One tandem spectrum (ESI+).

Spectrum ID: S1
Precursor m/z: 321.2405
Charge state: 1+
57.0704|5 (C4H9+)
60.8960|3
62.0605|10
69.0702|8 (C5H9+)
71.0859|4 (C5H11+)
80.9481|4
81.0700|7 (C6H9+)
90.9767|4
91.8907|7
93.0700|7 (C7H9+)
95.0856|15 (C7H11+)
97.0650|8 (C6H9O+)
100.9483|4
107.0857|10 (C8H11+)
109.0650|5 (C7H9O+)
109.1014|20 (C8H13+)
113.0599|5 (C6H9O2+)
121.1018|7
123.0807|25
123.1171|14 (C9H15+ loss of C9H19NaO3)
125.0966|5 (C8H13O+ loss of C10H21NaO2)
128.9538|8
133.1018|4 (C10H13+ loss of C8H21NaO3)
137.0962|5 (C9H13O+ loss of C9H21NaO2)
149.1331|5 (C11H17+ loss of C7H17NaO3)
310.0053|5
321.2403|100 (precursor)
Result: Composition C18H34NaO3+; not identified further. Another ion of the same compound would help confirm this. RT = 333 s

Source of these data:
Sample origin: Mus musculus
Acquired on: Q Exactive
Treatment: mono-colonized with Parabacteroides goldsteinii
Material: feces
Data set: Mono-Colonized GF Reporter Mice
MassIVE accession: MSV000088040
